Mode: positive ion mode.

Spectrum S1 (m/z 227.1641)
strong (>30%): 109.1012 [C8H13+] 123.0804 [C8H11O+] 125.0961 127.1117 [C8H15O+] 151.1118 [C10H15O+] 209.1536 [C13H21O2+]
medium (5-30%): 69.0337 69.0701 [C5H9+] 71.0494 [C4H7O+] 81.0700 [C6H9+] 85.0649 [C5H9O+] 93.0700 [C7H9+] 95.0855 [C7H11+] 99.0441 [C5H7O2+] 99.0804 107.0854 [C8H11+] 121.1011 [C9H13+] 133.1011 [C10H13+] 135.0806 149.1323 [C11H17+] 173.1325 [C13H17+] 191.1429 [C13H19O+]
Result: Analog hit: 7-methylidene-10-oxo-4-propan-2-ylundec-5-enoic acid | C=C(C=CC(CCC(=O)O)C(C)C)CCC(C)=O | [M+H]+ | delta -26.0157 | -C2H2. So [M+H]+ of C13H22O3. Treat the relationship as a lead only. Observed at 3.7 min.

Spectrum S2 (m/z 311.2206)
strong (>30%): 73.0286 [C3H5O2+] 89.0597 99.0440 [C5H7O2+] 127.1118 [C8H15O+] 133.0858 155.1066 [C9H15O2+]
medium (5-30%): 71.0494 [C4H7O+] 81.0700 [C6H9+] 93.0699 [C7H9+] 95.0854 [C7H11+] 99.0804 [C6H11O+] 107.0855 [C8H11+] 109.1012 [C8H13+] 111.0804 [C7H11O+] 119.0854 [C9H11+] 121.1012 [C9H13+] 123.0804 [C8H11O+] 125.0960 [C8H13O+] 133.1009 [C10H13+] 165.1275 [C11H17O+] 275.2003 [C18H27O2+] 293.2103 [C18H29O3+]
Result: Best ion formula, uncertain: C18H31O4+. Observed at 3.7 min.

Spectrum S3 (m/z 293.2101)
strong (>30%): 69.0701 [C5H9+] 81.0700 [C6H9+] 93.0699 [C7H9+] 95.0491 [C6H7O+] 95.0855 [C7H11+] 99.0440 [C5H7O2+] 99.0805 [C6H11O+] 101.0597 [C5H9O2+] 107.0854 [C8H11+] 109.1011 [C8H13+] 111.0804 [C7H11O+] 121.1010 [C9H13+] 123.0803 [C8H11O+] 133.1012 [C10H13+] 137.0960 [C9H13O+] 275.2010 [C18H27O2+] 293.2093 [precursor]
medium (5-30%): 71.0858 [C5H11+] 105.0698 [C8H9+] 119.0855 [C9H11+] 135.1167 [C10H15+] 151.1116 [C10H15O+]
Result: Composition C18H29O3+; not identified further. Class: Fatty Acyls. Observed at 3.8 min.

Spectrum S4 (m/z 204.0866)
strong (>30%): 60.0448 [C2H6NO+] 84.0445 [C4H6NO+] 96.0443 [C5H6NO+] 97.0284 [C5H5O2+] 114.0549 [C5H8NO2+] 126.0549 [C6H8NO2+] 204.0865 [precursor]
medium (5-30%): 61.0288 [C2H5O2+] 68.0496 [C4H6N+] 73.0286 [C3H5O2+] 85.0285 [C4H5O2+] 99.0438 [C5H7O2+] 110.0600 [C6H8NO+] 113.9637 125.0960 127.0388 [C6H7O3+] 131.9741 138.0549 [C7H8NO2+] 144.0655 [C6H10NO3+] 156.0653 [C7H10NO3+] 168.0655 [C8H10NO3+] 186.0765 [C8H12NO4+]
Result: Composition C8H14NO5+; not identified further. Observed at 3.8 min.

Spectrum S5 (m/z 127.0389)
strong (>30%): 81.0336 [C5H5O+] 109.0284 [C6H5O2+]
medium (5-30%): 69.0337 [C4H5O+] 84.9598 127.0390 [precursor]
weak (<5%): 53.0390 83.0492 102.9701 110.0317
Result: Composition C6H7O3+; not identified further. Observed at 3.8 min.

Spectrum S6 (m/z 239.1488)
strong (>30%): 89.0597 [C4H9O2+] 133.0859 [C6H13O3+]
medium (5-30%): 59.0496 [C3H7O+] 71.0858 [C5H11+] 73.0286 [C3H5O2+] 99.0804 [C6H11O+] 105.0334 [C7H5O+] 163.0754 195.1232 [C8H19O5+] 239.1488 [precursor]
weak (<5%): 81.0701 [C6H9+] 87.0440 [C4H7O2+] 95.0855 107.0701 151.0967 165.0912 177.1140 221.1174 221.1534
Result: Composition C10H23O6+; not identified further. Class: Organooxygen compounds. Possibly formed in the source. Observed at 3.8 min.

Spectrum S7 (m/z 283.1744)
strong (>30%): 89.0597 [C4H9O2+] 133.0859 [C6H13O3+]
medium (5-30%): 73.0286 87.0441 [C4H7O2+] 95.0855 99.0440 99.0805 107.0854 135.0806 136.0837 177.1122 [C8H17O4+] 239.1485 [C10H23O6+] 283.1744 [precursor]
weak (<5%): 55.0548 67.0546 69.0337 71.0859 81.0700 83.0493 109.1012 121.1013 140.1063
Result: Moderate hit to Hexaethylene glycol, OCCOCCOCCOCCOCCOCCO; C12H26O7 as [M+H]+. The formula is firmer than the structure. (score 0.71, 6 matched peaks). Observed at 3.8 min.

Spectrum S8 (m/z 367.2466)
strong (>30%): 125.0960 [C8H13O+] 275.1998 [C18H27O2+] 293.2106 [C18H29O3+] 367.2461 [precursor]
medium (5-30%): 67.0545 [C5H7+] 69.0703 [C5H9+] 71.0857 [C5H11+] 81.0700 [C6H9+] 93.0699 [C7H9+] 95.0492 [C6H7O+] 95.0855 [C7H11+] 97.1011 [C7H13+] 99.0804 [C6H11O+] 107.0854 [C8H11+] 109.1011 [C8H13+] 123.0806 [C8H11O+] 139.1116 [C9H15O+] 141.0909 [C8H13O2+] 143.1064 [C8H15O2+] 149.0597 [C9H9O2+] 151.1118 [C10H15O+] 163.1116 [C11H15O+]
Result: Composition C21H35O5+; not identified further. Observed at 3.9 min.

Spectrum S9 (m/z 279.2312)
strong (>30%): 57.0703 [C4H9+] 67.0546 [C5H7+] 81.0700 [C6H9+] 93.0698 [C7H9+] 95.0855 [C7H11+] 107.0855 [C8H11+] 109.1012 [C8H13+] 121.1012 [C9H13+] 135.1168 [C10H15+] 149.0963 [C10H13O+] 279.2324 [precursor]
medium (5-30%): 69.0702 [C5H9+] 71.0858 [C5H11+] 79.0544 [C6H7+] 83.0857 [C6H11+] 109.0648 [C7H9O+] 123.1167 [C9H15+] 131.0854 [C10H11+] 133.1012 [C10H13+] 135.0802 [C9H11O+] 163.1119 [C11H15O+] 261.2209 [C18H29O+]
Result: Composition C18H31O2+; not identified further. Observed at 3.9 min.

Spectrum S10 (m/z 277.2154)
strong (>30%): 81.0700 [C6H9+] 93.0699 [C7H9+] 95.0855 [C7H11+] 107.0855 [C8H11+] 121.1012 [C9H13+] 277.2158 [precursor]
medium (5-30%): 55.0547 [C4H7+] 67.0546 [C5H7+] 69.0701 [C5H9+] 71.0858 [C5H11+] 79.0544 [C6H7+] 91.0543 [C7H7+] 105.0699 [C8H9+] 109.1012 [C8H13+] 119.0856 [C9H11+] 133.1011 [C10H13+] 135.1168 [C10H15+] 147.1168 [C11H15+] 149.1325 [C11H17+] 151.1117 [C10H15O+] 161.1324 [C12H17+] 259.2055 [C18H27O+]
Result: Composition C18H29O2+; not identified further. Observed at 3.9 min.

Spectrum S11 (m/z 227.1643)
strong (>30%): 71.0494 [C4H7O+] 93.0699 [C7H9+] 109.1012 [C8H13+] 123.0803 [C8H11O+] 125.0962 [C8H13O+] 127.1116 [C8H15O+] 151.1117 [C10H15O+] 209.1535 [C13H21O2+]
medium (5-30%): 67.0545 [C5H7+] 69.0702 [C5H9+] 81.0700 [C6H9+] 83.0856 [C6H11+] 85.0648 [C5H9O+] 95.0856 [C7H11+] 99.0441 [C5H7O2+] 99.0804 [C6H11O+] 107.0854 [C8H11+] 121.1012 [C9H13+] 133.1010 [C10H13+] 149.1324 [C11H17+] 173.1326 [C13H17+] 191.1431 [C13H19O+]
Result: Composition C13H23O3+; not identified further. Observed at 4.0 min.

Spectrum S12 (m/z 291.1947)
strong (>30%): 71.0494 [C4H7O+] 109.0647 [C7H9O+] 111.0805 [C7H11O+] 127.1117 [C8H15O+] 135.0805 [C9H11O+] 163.1116 [C11H15O+] 187.1117 [C13H15O+] 273.1843 [C18H25O2+] 291.1941 [precursor]
medium (5-30%): 81.0700 [C6H9+] 93.0699 [C7H9+] 95.0855 [C7H11+] 99.0804 [C6H11O+] 107.0490 [C7H7O+] 109.1012 [C8H13+] 119.0856 [C9H11+] 121.1011 [C9H13+] 123.0803 [C8H11O+] 155.1068 [C9H15O2+] 161.0960 [C11H13O+] 193.1222 [C12H17O2+] 205.1226 [C13H17O2+]
Result: Composition C18H27O3+; not identified further. Observed at 4.0 min.

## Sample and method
Source given for the study: environmental samples
Instrument: Q Exactive
Preparation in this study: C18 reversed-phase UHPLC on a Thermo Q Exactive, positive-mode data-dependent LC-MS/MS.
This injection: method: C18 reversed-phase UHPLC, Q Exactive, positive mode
Data set: EMP 500 Metabolomics
Accession: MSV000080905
